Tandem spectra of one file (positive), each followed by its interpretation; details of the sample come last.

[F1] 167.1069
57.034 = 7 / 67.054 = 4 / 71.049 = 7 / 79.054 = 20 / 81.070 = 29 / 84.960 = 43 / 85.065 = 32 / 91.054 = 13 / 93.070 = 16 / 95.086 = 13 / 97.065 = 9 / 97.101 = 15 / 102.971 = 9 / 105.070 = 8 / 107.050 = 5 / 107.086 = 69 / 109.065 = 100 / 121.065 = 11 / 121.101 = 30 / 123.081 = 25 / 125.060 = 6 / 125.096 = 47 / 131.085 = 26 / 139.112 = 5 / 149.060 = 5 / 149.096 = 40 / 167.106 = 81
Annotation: C10H15O2+; most likely C10H14O2 as [M+H]+. No structure assigned. RT = 180 s.
Peak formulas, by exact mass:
  m/z 57.034 C3H5O+
  m/z 67.054 C5H7+
  m/z 71.049 C4H7O+ (C6H8O lost)
  m/z 79.054 C6H7+ (C4H8O2 lost)
  m/z 81.070 C6H9+ (C4H6O2 lost)
  m/z 85.065 C5H9O+ (C5H6O lost)
  m/z 91.054 C7H7+ (C3H8O2 lost)
  m/z 93.070 C7H9+ (C3H6O2 lost)
  m/z 95.086 C7H11+ (C3H4O2 lost)
  m/z 97.065 C6H9O+ (C4H6O lost)
  m/z 97.101 C7H13+ (C3H2O2 lost)
  m/z 105.070 C8H9+ (C2H6O2 lost)
  m/z 107.050 C7H7O+ (C3H8O lost)
  m/z 107.086 C8H11+ (C2H4O2 lost)
  m/z 109.065 C7H9O+ (C3H6O lost)
  m/z 121.065 C8H9O+ (C2H6O lost)
  m/z 121.101 C9H13+ (CH2O2 lost)
  m/z 123.081 C8H11O+ (C2H4O lost)
  m/z 125.060 C7H9O2+ (C3H6 lost)
  m/z 125.096 C8H13O+ (C2H2O lost)
  m/z 131.085 C10H11+ (2 H2O lost)
  m/z 139.112 C9H15O+ (CO lost)
  m/z 149.096 C10H13O+ (H2O lost)
  m/z 167.106 C10H15O2+ precursor

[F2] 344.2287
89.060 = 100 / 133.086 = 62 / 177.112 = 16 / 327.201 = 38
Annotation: C14H30O8, seen as [M+NH4]+; assigned to heptaethylene glycol, OCCOCCOCCOCCOCCOCCOCCO. RT = 182 s.
Possible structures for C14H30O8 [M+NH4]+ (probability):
  heptaethylene glycol, OCCOCCOCCOCCOCCOCCOCCO: 0.96
  something else: 0.04
Peak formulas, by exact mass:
  m/z 89.060 C4H9O2+
  m/z 133.086 C6H13O3+
  m/z 177.112 C8H17O4+
  m/z 327.201 C14H31O8+ (NH3 lost)

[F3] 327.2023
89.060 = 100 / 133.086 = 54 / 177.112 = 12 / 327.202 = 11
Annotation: Ion formula C14H31O8+; adduct and structure open. Likely class: Organooxygen compounds. RT = 182 s.
Peak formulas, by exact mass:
  m/z 89.060 C4H9O2+
  m/z 133.086 C6H13O3+
  m/z 177.112 C8H17O4+
  m/z 327.202 C14H31O8+ precursor

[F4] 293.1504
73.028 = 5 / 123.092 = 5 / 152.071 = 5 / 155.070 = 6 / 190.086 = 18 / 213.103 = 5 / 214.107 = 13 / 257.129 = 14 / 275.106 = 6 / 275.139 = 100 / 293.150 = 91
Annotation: C15H21N2O4+; most likely C15H20N2O4 as [M+H]+. No structure assigned. RT = 182 s.
Peak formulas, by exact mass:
  m/z 73.028 C3H5O2+
  m/z 123.092 C7H11N2+
  m/z 152.071 C8H10NO2+
  m/z 155.070 C8H11O3+
  m/z 190.086 C11H12NO2+
  m/z 214.107 C10H16NO4+ (C5H5N lost)
  m/z 257.129 C15H17N2O2+ (2 H2O lost)
  m/z 275.139 C15H19N2O3+ (H2O lost)
  m/z 293.150 C15H21N2O4+ precursor

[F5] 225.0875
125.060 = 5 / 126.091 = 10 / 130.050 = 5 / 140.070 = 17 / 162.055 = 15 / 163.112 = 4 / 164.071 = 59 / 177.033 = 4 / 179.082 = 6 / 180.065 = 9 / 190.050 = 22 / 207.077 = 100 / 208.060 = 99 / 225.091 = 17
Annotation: Ion formula C10H13N2O4+; adduct and structure open. RT = 183 s.
Peak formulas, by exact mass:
  m/z 125.060 C7H9O2+
  m/z 126.091 C7H12NO+ (C3HNO3 lost)
  m/z 130.050 C5H8NO3+ (C5H5NO lost)
  m/z 140.070 C7H10NO2+ (C3H3NO2 lost)
  m/z 162.055 C9H8NO2+ (CH5NO2 lost)
  m/z 164.071 C9H10NO2+ (CH3NO2 lost)
  m/z 179.082 C9H11N2O2+ (CH2O2 lost)
  m/z 180.065 C9H10NO3+ (CH3NO lost)
  m/z 190.050 C10H8NO3+ (H2O + NH3 lost)
  m/z 207.077 C10H11N2O3+ (H2O lost)
  m/z 208.060 C10H10NO4+ (NH3 lost)

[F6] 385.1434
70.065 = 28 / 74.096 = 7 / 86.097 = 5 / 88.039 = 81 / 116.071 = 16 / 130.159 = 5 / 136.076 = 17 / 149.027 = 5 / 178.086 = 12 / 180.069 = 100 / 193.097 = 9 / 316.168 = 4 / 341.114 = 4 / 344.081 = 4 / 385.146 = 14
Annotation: C17H25N2O6S+; most likely C17H24N2O6S as [M+H]+. No structure assigned. Likely class: Carboxylic acids and derivatives. RT = 179 s.
Possible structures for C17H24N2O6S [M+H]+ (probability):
  CC(=O)NC(Cc1ccc(O)cc1)C(=O)N(C)C(CC[S+](C)[O-])C(=O)O (in silico): 0.10
  something else: 0.90
Peak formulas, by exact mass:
  m/z 70.065 C4H8N+
  m/z 74.096 C4H12N+
  m/z 86.097 C5H12N+
  m/z 88.039 C3H6NO2+
  m/z 116.071 C5H10NO2+
  m/z 130.159 C8H20N+
  m/z 136.076 C8H10NO+
  m/z 149.027 C5H9O3S+
  m/z 178.086 C10H12NO2+
  m/z 180.069 C6H14NO3S+
  m/z 193.097 C10H13N2O2+
  m/z 385.146 C17H25N2O6S+ precursor

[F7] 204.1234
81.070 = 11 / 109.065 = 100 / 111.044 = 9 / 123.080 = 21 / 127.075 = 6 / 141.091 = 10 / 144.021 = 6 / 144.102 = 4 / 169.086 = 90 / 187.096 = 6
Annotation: Ion formula C9H18NO4+; adduct and structure open. RT = 188 s.
Peak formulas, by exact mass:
  m/z 81.070 C6H9+
  m/z 109.065 C7H9O+ (C2H9NO3 lost)
  m/z 111.044 C6H7O2+ (C3H11NO2 lost)
  m/z 123.080 C8H11O+ (CH7NO3 lost)
  m/z 127.075 C7H11O2+ (C2H7NO2 lost)
  m/z 141.091 C8H13O2+ (CH5NO2 lost)
  m/z 169.086 C9H13O3+ (H2O + NH3 lost)
  m/z 187.096 C9H15O4+ (NH3 lost)

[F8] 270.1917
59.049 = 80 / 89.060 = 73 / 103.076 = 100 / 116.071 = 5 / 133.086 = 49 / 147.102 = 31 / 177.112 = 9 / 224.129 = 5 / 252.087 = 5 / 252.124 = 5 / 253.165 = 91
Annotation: C11H24O6, seen as [M+NH4]+; assigned to 2,5,8,11,14-Pentaoxahexadecan-16-ol, COCCOCCOCCOCCOCCO. RT = 189 s.
Possible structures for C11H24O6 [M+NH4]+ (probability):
  2,5,8,11,14-Pentaoxahexadecan-16-ol, COCCOCCOCCOCCOCCO: 0.92
  something else: 0.08
Peak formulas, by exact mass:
  m/z 59.049 C3H7O+
  m/z 89.060 C4H9O2+
  m/z 103.076 C5H11O2+
  m/z 133.086 C6H13O3+
  m/z 147.102 C7H15O3+
  m/z 177.112 C8H17O4+ (C3H11NO2 lost)
  m/z 253.165 C11H25O6+ (NH3 lost)

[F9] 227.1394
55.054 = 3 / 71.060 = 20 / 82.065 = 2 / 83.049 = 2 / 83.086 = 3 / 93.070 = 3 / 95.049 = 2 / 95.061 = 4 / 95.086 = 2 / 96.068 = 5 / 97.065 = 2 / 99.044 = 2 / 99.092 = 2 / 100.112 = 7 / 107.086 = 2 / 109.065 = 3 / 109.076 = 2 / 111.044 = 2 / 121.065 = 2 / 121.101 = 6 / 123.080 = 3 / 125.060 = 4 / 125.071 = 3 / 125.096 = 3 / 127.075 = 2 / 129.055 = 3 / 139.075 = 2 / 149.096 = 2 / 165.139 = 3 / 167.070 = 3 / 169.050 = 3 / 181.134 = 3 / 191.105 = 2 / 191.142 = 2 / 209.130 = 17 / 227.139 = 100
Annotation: C11H19N2O3+; most likely C11H18N2O3 as [M+H]+. No structure assigned. RT = 183 s.
Possible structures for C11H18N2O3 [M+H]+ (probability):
  CCC(C(=O)O)C(CO)Cc1cncn1C: 0.14
  O=C(O)CCCC1CCC2NC(=O)NC2C1: 0.03
  something else: 0.83
Peak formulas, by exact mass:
  m/z 55.054 C4H7+
  m/z 71.060 C3H7N2+
  m/z 82.065 C5H8N+
  m/z 83.049 C5H7O+
  m/z 83.086 C6H11+
  m/z 93.070 C7H9+
  m/z 95.049 C6H7O+
  m/z 95.061 C5H7N2+
  m/z 95.086 C7H11+
  m/z 97.065 C6H9O+
  m/z 99.044 C5H7O2+
  m/z 99.092 C5H11N2+
  m/z 100.112 C6H14N+
  m/z 107.086 C8H11+
  m/z 109.065 C7H9O+
  m/z 109.076 C6H9N2+
  m/z 111.044 C6H7O2+
  m/z 121.065 C8H9O+
  m/z 121.101 C9H13+
  m/z 123.080 C8H11O+
  m/z 125.060 C7H9O2+
  m/z 125.071 C6H9N2O+
  m/z 125.096 C8H13O+
  m/z 127.075 C7H11O2+
  m/z 129.055 C6H9O3+ (C5H10N2 lost)
  m/z 139.075 C8H11O2+ (C3H8N2O lost)
  m/z 149.096 C10H13O+ (CH6N2O2 lost)
  m/z 165.139 C10H17N2+ (CH2O3 lost)
  m/z 167.070 C9H11O3+ (C2H8N2 lost)
  m/z 181.134 C10H17N2O+ (CH2O2 lost)
  m/z 209.130 C11H17N2O2+ (H2O lost)
  m/z 227.139 C11H19N2O3+ precursor

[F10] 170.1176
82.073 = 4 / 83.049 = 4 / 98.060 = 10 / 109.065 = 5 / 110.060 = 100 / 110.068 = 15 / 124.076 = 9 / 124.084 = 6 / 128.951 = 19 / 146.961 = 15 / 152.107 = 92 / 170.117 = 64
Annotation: C9H16NO2+; most likely C9H15NO2 as [M+H]+. No structure assigned. RT = 187 s.
Peak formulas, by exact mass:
  m/z 83.049 C5H7O+ (C4H9NO lost)
  m/z 98.060 C5H8NO+ (C4H8O lost)
  m/z 109.065 C7H9O+ (C2H7NO lost)
  m/z 110.060 C6H8NO+ (C3H8O lost)
  m/z 124.076 C7H10NO+ (C2H6O lost)
  m/z 152.107 C9H14NO+ (H2O lost)
  m/z 170.117 C9H16NO2+ precursor

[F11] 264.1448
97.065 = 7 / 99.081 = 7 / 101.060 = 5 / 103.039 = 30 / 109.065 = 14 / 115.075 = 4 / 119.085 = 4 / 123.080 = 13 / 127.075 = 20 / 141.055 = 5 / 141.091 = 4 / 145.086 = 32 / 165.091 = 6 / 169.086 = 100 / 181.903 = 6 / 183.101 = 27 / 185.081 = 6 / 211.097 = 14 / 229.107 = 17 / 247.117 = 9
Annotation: Ion formula C11H22NO6+; adduct and structure open. RT = 186 s.
Peak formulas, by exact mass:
  m/z 97.065 C6H9O+
  m/z 99.081 C6H11O+
  m/z 101.060 C5H9O2+
  m/z 103.039 C4H7O3+
  m/z 109.065 C7H9O+
  m/z 115.075 C6H11O2+
  m/z 119.085 C9H11+
  m/z 123.080 C8H11O+
  m/z 127.075 C7H11O2+
  m/z 141.055 C7H9O3+
  m/z 141.091 C8H13O2+
  m/z 145.086 C7H13O3+
  m/z 165.091 C10H13O2+ (CH9NO4 lost)
  m/z 169.086 C9H13O3+ (C2H9NO3 lost)
  m/z 183.101 C10H15O3+ (CH7NO3 lost)
  m/z 185.081 C9H13O4+ (C2H9NO2 lost)
  m/z 211.097 C11H15O4+ (2 H2O + NH3 lost)
  m/z 229.107 C11H17O5+ (H2O + NH3 lost)
  m/z 247.117 C11H19O6+ (NH3 lost)

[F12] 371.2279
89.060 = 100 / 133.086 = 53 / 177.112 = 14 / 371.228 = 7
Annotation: Ion formula C16H35O9+; adduct and structure open. RT = 190 s.
Peak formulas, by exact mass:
  m/z 89.060 C4H9O2+
  m/z 133.086 C6H13O3+
  m/z 177.112 C8H17O4+
  m/z 371.228 C16H35O9+ precursor

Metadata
Species named by the depositors: Cyanobacteria
Instrument: Q Exactive
Preparation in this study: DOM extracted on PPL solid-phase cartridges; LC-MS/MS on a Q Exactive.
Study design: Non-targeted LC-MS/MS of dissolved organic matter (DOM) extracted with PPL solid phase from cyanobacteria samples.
Material: dissolved organic matter PPL extract
Extract: PPL solid phase extraction
Project: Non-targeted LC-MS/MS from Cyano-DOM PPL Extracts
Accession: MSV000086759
